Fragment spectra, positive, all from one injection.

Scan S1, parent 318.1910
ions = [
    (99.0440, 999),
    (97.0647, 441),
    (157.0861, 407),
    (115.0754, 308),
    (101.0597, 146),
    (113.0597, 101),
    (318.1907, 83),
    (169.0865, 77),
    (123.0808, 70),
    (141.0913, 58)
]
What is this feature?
Likely formula C15H24O6 ([M+NH4]+, ion C15H28NO6+). Observed at 3 s.
Peak formulas, by exact mass: 318.1907 = C15H28NO6+ (precursor); 169.0865 = C9H13O3+; 157.0861 = C8H13O3+; 141.0913 = C8H13O2+; 123.0808 = C8H11O+; 115.0754 = C6H11O2+; 113.0597 = C6H9O2+; 101.0597 = C5H9O2+; 99.0440 = C5H7O2+; 97.0647 = C6H9O+

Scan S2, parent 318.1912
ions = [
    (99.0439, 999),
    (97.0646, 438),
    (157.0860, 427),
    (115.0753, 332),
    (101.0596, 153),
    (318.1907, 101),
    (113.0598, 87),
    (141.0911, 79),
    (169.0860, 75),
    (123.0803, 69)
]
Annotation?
Likely formula C15H24O6 ([M+NH4]+, ion C15H28NO6+). Observed at 11 s.
Peak formulas, by exact mass: 318.1907 = C15H28NO6+ (precursor); 169.0860 = C9H13O3+; 157.0860 = C8H13O3+; 141.0911 = C8H13O2+; 123.0803 = C8H11O+; 115.0753 = C6H11O2+; 113.0598 = C6H9O2+; 101.0596 = C5H9O2+; 99.0439 = C5H7O2+; 97.0646 = C6H9O+

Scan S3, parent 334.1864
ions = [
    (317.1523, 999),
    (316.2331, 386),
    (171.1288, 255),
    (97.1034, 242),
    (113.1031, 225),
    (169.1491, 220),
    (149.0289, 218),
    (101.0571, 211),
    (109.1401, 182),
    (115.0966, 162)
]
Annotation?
No confident match or formula. Observed at 19 s.

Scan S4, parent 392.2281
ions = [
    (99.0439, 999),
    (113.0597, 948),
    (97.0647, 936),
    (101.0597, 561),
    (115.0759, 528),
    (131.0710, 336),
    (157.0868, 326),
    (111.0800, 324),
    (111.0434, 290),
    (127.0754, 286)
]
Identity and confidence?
Best ion formula, uncertain: C18H34NO8+. Observed at 21 s.
Peak formulas, by exact mass: 157.0868 = C8H13O3+; 131.0710 = C6H11O3+; 127.0754 = C7H11O2+; 115.0759 = C6H11O2+; 113.0597 = C6H9O2+; 111.0800 = C7H11O+; 111.0434 = C6H7O2+; 101.0597 = C5H9O2+; 99.0439 = C5H7O2+; 97.0647 = C6H9O+

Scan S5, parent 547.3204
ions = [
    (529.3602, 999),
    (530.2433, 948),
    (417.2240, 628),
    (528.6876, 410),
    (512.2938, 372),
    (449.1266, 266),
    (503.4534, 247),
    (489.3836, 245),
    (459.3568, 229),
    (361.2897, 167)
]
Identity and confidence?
No annotation. Observed at 28 s.

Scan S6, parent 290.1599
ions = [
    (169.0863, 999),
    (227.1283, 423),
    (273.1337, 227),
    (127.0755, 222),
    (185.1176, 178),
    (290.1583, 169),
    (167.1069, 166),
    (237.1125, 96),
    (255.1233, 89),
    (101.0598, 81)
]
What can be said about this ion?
Likely formula C13H20O6 ([M+NH4]+, ion C13H24NO6+). Observed at 28 s.
Peak formulas, by exact mass: 290.1583 = C13H24NO6+ (precursor); 273.1337 = C13H21O6+ (loss of NH3); 255.1233 = C13H19O5+ (loss of H2O + NH3); 237.1125 = C13H17O4+ (loss of 2 H2O + NH3); 227.1283 = C12H19O4+ (loss of CH5NO2); 185.1176 = C10H17O3+; 169.0863 = C9H13O3+; 167.1069 = C10H15O2+; 127.0755 = C7H11O2+; 101.0598 = C5H9O2+
Chance of each structure for C13H20O6 [M+NH4]+: 6,8-dioxotridecanedioic acid, O=C(O)CCCCC(=O)CC(=O)CCCCC(=O)O 5%; CCC1CC(=O)OC(C)CC(=O)OC(C)CC(=O)O1 3%; CC(C)(CC(=O)CC(=O)CC(C)(C)C(=O)O)C(=O)O (in silico) 3%; none of these 89%

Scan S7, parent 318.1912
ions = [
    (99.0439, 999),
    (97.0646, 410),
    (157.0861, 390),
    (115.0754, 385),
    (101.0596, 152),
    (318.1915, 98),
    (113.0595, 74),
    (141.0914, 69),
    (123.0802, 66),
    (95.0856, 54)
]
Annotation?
Ion formula C15H28NO6+; adduct and structure open. Observed at 33 s.
Peak formulas, by exact mass: 318.1915 = C15H28NO6+ (precursor); 157.0861 = C8H13O3+; 141.0914 = C8H13O2+; 123.0802 = C8H11O+; 115.0754 = C6H11O2+; 113.0595 = C6H9O2+; 101.0596 = C5H9O2+; 99.0439 = C5H7O2+; 97.0646 = C6H9O+; 95.0856 = C7H11+

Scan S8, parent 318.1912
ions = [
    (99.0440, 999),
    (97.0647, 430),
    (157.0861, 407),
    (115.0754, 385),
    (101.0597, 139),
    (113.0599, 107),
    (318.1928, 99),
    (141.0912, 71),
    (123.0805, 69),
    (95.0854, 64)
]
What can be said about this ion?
Ion formula C15H28NO6+; adduct and structure open. Observed at 42 s.
Peak formulas, by exact mass: 318.1928 = C15H28NO6+ (precursor); 157.0861 = C8H13O3+; 141.0912 = C8H13O2+; 123.0805 = C8H11O+; 115.0754 = C6H11O2+; 113.0599 = C6H9O2+; 101.0597 = C5H9O2+; 99.0440 = C5H7O2+; 97.0647 = C6H9O+; 95.0854 = C7H11+

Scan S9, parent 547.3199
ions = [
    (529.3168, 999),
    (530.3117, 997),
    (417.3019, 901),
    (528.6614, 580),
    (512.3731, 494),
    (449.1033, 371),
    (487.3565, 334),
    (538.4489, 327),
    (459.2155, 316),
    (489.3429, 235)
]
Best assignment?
Not annotated. Observed at 60 s.

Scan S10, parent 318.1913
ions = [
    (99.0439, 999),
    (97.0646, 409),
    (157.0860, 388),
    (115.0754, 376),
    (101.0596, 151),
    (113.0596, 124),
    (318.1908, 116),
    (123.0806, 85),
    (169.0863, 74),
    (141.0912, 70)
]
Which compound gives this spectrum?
Ion formula C15H28NO6+; adduct and structure open. Observed at 64 s.
Peak formulas, by exact mass: 318.1908 = C15H28NO6+ (precursor); 169.0863 = C9H13O3+; 157.0860 = C8H13O3+; 141.0912 = C8H13O2+; 123.0806 = C8H11O+; 115.0754 = C6H11O2+; 113.0596 = C6H9O2+; 101.0596 = C5H9O2+; 99.0439 = C5H7O2+; 97.0646 = C6H9O+

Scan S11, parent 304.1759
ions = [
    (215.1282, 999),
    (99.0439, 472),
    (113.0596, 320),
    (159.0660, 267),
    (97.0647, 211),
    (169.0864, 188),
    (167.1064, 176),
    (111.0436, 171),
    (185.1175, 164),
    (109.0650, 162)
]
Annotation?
Best ion formula, uncertain: C14H26NO6+. Observed at 68 s.
Peak formulas, by exact mass: 215.1282 = C11H19O4+ (loss of C3H7NO2); 185.1175 = C10H17O3+; 169.0864 = C9H13O3+; 167.1064 = C10H15O2+; 159.0660 = C7H11O4+; 113.0596 = C6H9O2+; 111.0436 = C6H7O2+; 109.0650 = C7H9O+; 99.0439 = C5H7O2+; 97.0647 = C6H9O+

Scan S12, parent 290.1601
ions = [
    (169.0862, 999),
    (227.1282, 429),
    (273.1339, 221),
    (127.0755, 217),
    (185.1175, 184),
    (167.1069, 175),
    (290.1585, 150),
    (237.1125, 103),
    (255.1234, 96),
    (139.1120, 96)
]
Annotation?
Ion formula C13H24NO6+; adduct and structure open. Observed at 80 s.
Peak formulas, by exact mass: 290.1585 = C13H24NO6+ (precursor); 273.1339 = C13H21O6+ (loss of NH3); 255.1234 = C13H19O5+ (loss of H2O + NH3); 237.1125 = C13H17O4+ (loss of 2 H2O + NH3); 227.1282 = C12H19O4+ (loss of CH5NO2); 185.1175 = C10H17O3+; 169.0862 = C9H13O3+; 167.1069 = C10H15O2+; 139.1120 = C9H15O+; 127.0755 = C7H11O2+

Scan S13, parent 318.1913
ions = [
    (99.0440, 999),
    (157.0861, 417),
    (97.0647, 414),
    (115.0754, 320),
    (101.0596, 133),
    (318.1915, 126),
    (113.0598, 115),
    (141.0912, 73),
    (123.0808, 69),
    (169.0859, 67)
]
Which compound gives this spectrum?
Ion formula C15H28NO6+; adduct and structure open. Observed at 85 s.
Peak formulas, by exact mass: 318.1915 = C15H28NO6+ (precursor); 169.0859 = C9H13O3+; 157.0861 = C8H13O3+; 141.0912 = C8H13O2+; 123.0808 = C8H11O+; 115.0754 = C6H11O2+; 113.0598 = C6H9O2+; 101.0596 = C5H9O2+; 99.0440 = C5H7O2+; 97.0647 = C6H9O+

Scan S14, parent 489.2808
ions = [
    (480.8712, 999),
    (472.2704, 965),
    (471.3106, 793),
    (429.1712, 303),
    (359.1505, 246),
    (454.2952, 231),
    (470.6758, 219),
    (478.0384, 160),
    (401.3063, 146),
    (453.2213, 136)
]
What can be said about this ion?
No confident match or formula. Observed at 89 s.

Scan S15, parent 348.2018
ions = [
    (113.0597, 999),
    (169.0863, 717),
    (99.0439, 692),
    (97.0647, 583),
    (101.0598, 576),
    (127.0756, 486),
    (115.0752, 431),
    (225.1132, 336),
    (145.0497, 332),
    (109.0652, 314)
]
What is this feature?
Ion formula C16H30NO7+; adduct and structure open. Observed at 92 s.
Peak formulas, by exact mass: 169.0863 = C9H13O3+; 145.0497 = C6H9O4+; 127.0756 = C7H11O2+; 115.0752 = C6H11O2+; 113.0597 = C6H9O2+; 109.0652 = C7H9O+; 101.0598 = C5H9O2+; 99.0439 = C5H7O2+; 97.0647 = C6H9O+

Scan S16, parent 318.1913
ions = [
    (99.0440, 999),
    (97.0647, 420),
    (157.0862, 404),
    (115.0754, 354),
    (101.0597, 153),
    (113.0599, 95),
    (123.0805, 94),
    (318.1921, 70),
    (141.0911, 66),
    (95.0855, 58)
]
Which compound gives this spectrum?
Ion formula C15H28NO6+; adduct and structure open. Observed at 98 s.
Peak formulas, by exact mass: 318.1921 = C15H28NO6+ (precursor); 157.0862 = C8H13O3+; 141.0911 = C8H13O2+; 123.0805 = C8H11O+; 115.0754 = C6H11O2+; 113.0599 = C6H9O2+; 101.0597 = C5H9O2+; 99.0440 = C5H7O2+; 97.0647 = C6H9O+; 95.0855 = C7H11+

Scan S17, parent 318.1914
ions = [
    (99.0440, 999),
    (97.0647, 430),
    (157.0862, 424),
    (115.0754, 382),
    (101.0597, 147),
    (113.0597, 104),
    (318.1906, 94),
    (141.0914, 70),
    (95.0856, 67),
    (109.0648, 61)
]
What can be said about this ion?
Likely formula C15H24O6 ([M+NH4]+, ion C15H28NO6+). Observed at 111 s.
Peak formulas, by exact mass: 318.1906 = C15H28NO6+ (precursor); 157.0862 = C8H13O3+; 141.0914 = C8H13O2+; 115.0754 = C6H11O2+; 113.0597 = C6H9O2+; 109.0648 = C7H9O+; 101.0597 = C5H9O2+; 99.0440 = C5H7O2+; 97.0647 = C6H9O+; 95.0856 = C7H11+

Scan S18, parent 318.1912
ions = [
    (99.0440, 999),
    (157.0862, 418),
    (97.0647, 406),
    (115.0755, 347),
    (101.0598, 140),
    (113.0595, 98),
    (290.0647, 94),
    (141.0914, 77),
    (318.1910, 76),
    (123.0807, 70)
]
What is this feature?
Ion formula C15H28NO6+; adduct and structure open. Observed at 124 s.
Peak formulas, by exact mass: 318.1910 = C15H28NO6+ (precursor); 157.0862 = C8H13O3+; 141.0914 = C8H13O2+; 123.0807 = C8H11O+; 115.0755 = C6H11O2+; 113.0595 = C6H9O2+; 101.0598 = C5H9O2+; 99.0440 = C5H7O2+; 97.0647 = C6H9O+

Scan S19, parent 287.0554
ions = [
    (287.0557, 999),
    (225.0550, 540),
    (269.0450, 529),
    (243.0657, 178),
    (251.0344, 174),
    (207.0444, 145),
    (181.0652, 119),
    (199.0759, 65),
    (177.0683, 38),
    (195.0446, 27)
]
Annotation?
Formula only (level 4): ion C15H11O6+; adduct uncertain. Observed at 129 s.
Peak formulas, by exact mass: 287.0557 = C15H11O6+ (precursor); 269.0450 = C15H9O5+ (loss of H2O); 243.0657 = C14H11O4+ (loss of CO2); 225.0550 = C14H9O3+ (loss of CH2O3); 199.0759 = C13H11O2+ (loss of C2O4); 195.0446 = C13H7O2+ (loss of C2H4O4); 181.0652 = C13H9O+

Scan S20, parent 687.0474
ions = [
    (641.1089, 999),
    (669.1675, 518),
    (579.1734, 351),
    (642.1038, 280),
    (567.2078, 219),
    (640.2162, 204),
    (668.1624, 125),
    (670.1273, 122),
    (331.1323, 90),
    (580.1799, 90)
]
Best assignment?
No annotation. Observed at 130 s.

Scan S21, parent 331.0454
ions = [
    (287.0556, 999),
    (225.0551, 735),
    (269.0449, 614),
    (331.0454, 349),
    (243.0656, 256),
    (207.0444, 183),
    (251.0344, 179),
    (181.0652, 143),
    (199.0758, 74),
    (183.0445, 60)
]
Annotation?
Level 4: C16H11O8+. Observed at 134 s.
Peak formulas, by exact mass: 331.0454 = C16H11O8+ (precursor); 287.0556 = C15H11O6+ (loss of CO2); 269.0449 = C15H9O5+ (loss of CH2O3); 243.0656 = C14H11O4+ (loss of C2O4); 225.0551 = C14H9O3+; 199.0758 = C13H11O2+; 183.0445 = C12H7O2+; 181.0652 = C13H9O+

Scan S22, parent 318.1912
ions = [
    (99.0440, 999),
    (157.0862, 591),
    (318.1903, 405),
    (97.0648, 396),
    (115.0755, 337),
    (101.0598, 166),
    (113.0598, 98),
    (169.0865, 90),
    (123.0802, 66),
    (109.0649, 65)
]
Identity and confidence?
Likely formula C15H24O6 ([M+NH4]+, ion C15H28NO6+). Observed at 142 s.
Peak formulas, by exact mass: 318.1903 = C15H28NO6+ (precursor); 169.0865 = C9H13O3+; 157.0862 = C8H13O3+; 123.0802 = C8H11O+; 115.0755 = C6H11O2+; 113.0598 = C6H9O2+; 109.0649 = C7H9O+; 101.0598 = C5H9O2+; 99.0440 = C5H7O2+; 97.0648 = C6H9O+

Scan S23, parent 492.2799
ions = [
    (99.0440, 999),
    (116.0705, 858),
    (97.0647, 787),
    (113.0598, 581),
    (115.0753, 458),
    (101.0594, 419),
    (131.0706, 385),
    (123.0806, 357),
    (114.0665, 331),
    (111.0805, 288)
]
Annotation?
Ion formula C23H42NO10+; adduct and structure open. Observed at 147 s.
Peak formulas, by exact mass: 131.0706 = C6H11O3+; 123.0806 = C8H11O+; 115.0753 = C6H11O2+; 113.0598 = C6H9O2+; 111.0805 = C7H11O+; 101.0594 = C5H9O2+; 99.0440 = C5H7O2+; 97.0647 = C6H9O+

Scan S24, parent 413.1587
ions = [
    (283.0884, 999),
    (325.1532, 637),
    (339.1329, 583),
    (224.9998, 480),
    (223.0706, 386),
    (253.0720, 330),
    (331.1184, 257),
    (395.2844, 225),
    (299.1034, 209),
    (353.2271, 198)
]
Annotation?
Not annotated. Observed at 173 s.

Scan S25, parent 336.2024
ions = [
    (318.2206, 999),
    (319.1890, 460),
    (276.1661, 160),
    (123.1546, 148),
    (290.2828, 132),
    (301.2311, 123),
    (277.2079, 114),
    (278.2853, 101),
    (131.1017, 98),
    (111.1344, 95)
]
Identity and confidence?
Not annotated. Observed at 186 s.

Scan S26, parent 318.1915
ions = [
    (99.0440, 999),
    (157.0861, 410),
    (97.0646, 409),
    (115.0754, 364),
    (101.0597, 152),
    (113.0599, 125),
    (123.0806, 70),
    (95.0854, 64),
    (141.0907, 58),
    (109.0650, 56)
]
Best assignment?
Likely formula C15H24O6 ([M+NH4]+, ion C15H28NO6+). Observed at 201 s.
Peak formulas, by exact mass: 157.0861 = C8H13O3+; 141.0907 = C8H13O2+; 123.0806 = C8H11O+; 115.0754 = C6H11O2+; 113.0599 = C6H9O2+; 109.0650 = C7H9O+; 101.0597 = C5H9O2+; 99.0440 = C5H7O2+; 97.0646 = C6H9O+; 95.0854 = C7H11+

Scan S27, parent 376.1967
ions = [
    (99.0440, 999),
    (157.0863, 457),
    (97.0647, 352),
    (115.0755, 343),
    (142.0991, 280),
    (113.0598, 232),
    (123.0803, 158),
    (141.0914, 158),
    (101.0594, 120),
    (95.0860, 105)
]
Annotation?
Ion formula C17H30NO8+; adduct and structure open. Observed at 208 s.
Peak formulas, by exact mass: 157.0863 = C8H13O3+; 141.0914 = C8H13O2+; 123.0803 = C8H11O+; 115.0755 = C6H11O2+; 113.0598 = C6H9O2+; 101.0594 = C5H9O2+; 99.0440 = C5H7O2+; 97.0647 = C6H9O+; 95.0860 = C7H11+

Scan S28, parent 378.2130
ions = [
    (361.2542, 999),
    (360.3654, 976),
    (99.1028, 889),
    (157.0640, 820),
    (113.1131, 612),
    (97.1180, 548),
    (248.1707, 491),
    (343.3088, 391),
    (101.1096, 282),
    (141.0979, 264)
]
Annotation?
Unassigned. Observed at 210 s.

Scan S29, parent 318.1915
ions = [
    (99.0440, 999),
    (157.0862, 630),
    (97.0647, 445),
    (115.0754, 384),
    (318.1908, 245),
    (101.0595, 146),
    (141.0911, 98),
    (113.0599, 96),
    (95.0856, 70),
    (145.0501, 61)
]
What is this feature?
Ion formula C15H28NO6+; adduct and structure open. Observed at 211 s.
Peak formulas, by exact mass: 318.1908 = C15H28NO6+ (precursor); 157.0862 = C8H13O3+; 145.0501 = C6H9O4+; 141.0911 = C8H13O2+; 115.0754 = C6H11O2+; 113.0599 = C6H9O2+; 101.0595 = C5H9O2+; 99.0440 = C5H7O2+; 97.0647 = C6H9O+; 95.0856 = C7H11+

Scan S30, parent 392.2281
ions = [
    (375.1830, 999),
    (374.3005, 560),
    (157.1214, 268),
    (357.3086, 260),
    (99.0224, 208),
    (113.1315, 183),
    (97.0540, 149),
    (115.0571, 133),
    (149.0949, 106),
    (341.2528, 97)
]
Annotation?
Unknown. Observed at 214 s.

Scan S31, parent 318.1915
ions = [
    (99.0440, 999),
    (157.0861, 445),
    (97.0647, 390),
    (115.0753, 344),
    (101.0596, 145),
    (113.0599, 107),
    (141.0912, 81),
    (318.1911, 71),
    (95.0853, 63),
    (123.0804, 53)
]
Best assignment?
Likely formula C15H24O6 ([M+NH4]+, ion C15H28NO6+). Observed at 224 s.
Peak formulas, by exact mass: 318.1911 = C15H28NO6+ (precursor); 157.0861 = C8H13O3+; 141.0912 = C8H13O2+; 123.0804 = C8H11O+; 115.0753 = C6H11O2+; 113.0599 = C6H9O2+; 101.0596 = C5H9O2+; 99.0440 = C5H7O2+; 97.0647 = C6H9O+; 95.0853 = C7H11+

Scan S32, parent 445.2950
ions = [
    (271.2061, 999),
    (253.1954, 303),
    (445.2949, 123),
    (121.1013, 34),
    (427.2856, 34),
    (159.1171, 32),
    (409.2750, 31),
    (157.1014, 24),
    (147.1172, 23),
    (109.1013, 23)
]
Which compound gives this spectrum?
Likely formula C27H40O5 ([M+H]+, ion C27H41O5+). Likely class: Steroids and steroid derivatives. Observed at 238 s.
Peak formulas, by exact mass: 445.2949 = C27H41O5+ (precursor); 271.2061 = C19H27O+; 253.1954 = C19H25+

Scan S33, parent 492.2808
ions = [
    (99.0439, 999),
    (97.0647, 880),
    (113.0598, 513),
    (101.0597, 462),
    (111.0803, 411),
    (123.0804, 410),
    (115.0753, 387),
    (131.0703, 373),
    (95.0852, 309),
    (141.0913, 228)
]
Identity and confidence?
Ion formula C23H42NO10+; adduct and structure open. Observed at 255 s.
Peak formulas, by exact mass: 141.0913 = C8H13O2+; 131.0703 = C6H11O3+; 123.0804 = C8H11O+; 115.0753 = C6H11O2+; 113.0598 = C6H9O2+; 111.0803 = C7H11O+; 101.0597 = C5H9O2+; 99.0439 = C5H7O2+; 97.0647 = C6H9O+; 95.0852 = C7H11+

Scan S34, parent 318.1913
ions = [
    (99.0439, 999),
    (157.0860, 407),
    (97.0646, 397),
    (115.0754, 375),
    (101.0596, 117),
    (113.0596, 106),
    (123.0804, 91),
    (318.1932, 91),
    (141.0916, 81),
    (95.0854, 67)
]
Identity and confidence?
Ion formula C15H28NO6+; adduct and structure open. Observed at 260 s.
Peak formulas, by exact mass: 318.1932 = C15H28NO6+ (precursor); 157.0860 = C8H13O3+; 141.0916 = C8H13O2+; 123.0804 = C8H11O+; 115.0754 = C6H11O2+; 113.0596 = C6H9O2+; 101.0596 = C5H9O2+; 99.0439 = C5H7O2+; 97.0646 = C6H9O+; 95.0854 = C7H11+

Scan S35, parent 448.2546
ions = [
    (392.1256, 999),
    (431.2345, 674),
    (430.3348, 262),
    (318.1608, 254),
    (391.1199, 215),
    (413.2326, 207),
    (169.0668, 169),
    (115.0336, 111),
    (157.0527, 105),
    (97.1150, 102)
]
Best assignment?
Unknown. Observed at 262 s.

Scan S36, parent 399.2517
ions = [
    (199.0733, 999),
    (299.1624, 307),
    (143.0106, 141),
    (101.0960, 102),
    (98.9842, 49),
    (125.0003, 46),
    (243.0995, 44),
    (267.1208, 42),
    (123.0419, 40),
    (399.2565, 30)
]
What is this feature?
Tentative: Tri(butoxyethyl)phosphate (C18H39O7P, [M+H]+), O(CCOCCCC)P(=O)(OCCOCCCC)OCCOCCCC, or a close isomer. Observed at 267 s.
Peak formulas, by exact mass: 299.1624 = C12H28O6P+; 243.0995 = C8H20O6P+; 199.0733 = C6H16O5P+; 143.0106 = C2H8O5P+; 125.0003 = C2H6O4P+; 101.0960 = C6H13O+; 98.9842 = H4O4P+

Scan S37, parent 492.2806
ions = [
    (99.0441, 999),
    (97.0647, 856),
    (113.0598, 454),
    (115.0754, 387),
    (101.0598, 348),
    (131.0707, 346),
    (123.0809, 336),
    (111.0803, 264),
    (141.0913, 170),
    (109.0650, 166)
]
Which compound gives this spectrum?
Ion formula C23H42NO10+; adduct and structure open. Observed at 268 s.
Peak formulas, by exact mass: 141.0913 = C8H13O2+; 131.0707 = C6H11O3+; 123.0809 = C8H11O+; 115.0754 = C6H11O2+; 113.0598 = C6H9O2+; 111.0803 = C7H11O+; 109.0650 = C7H9O+; 101.0598 = C5H9O2+; 99.0441 = C5H7O2+; 97.0647 = C6H9O+

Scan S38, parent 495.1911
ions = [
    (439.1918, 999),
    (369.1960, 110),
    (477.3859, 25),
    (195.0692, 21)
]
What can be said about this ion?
No annotation. Observed at 274 s.

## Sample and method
Organism: Homo sapiens
Mass spectrometer: LTQ Velos ETD
Method: LC-MS/MS lipidomics positive mode
Clinical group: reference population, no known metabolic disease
Material: blood plasma
Title: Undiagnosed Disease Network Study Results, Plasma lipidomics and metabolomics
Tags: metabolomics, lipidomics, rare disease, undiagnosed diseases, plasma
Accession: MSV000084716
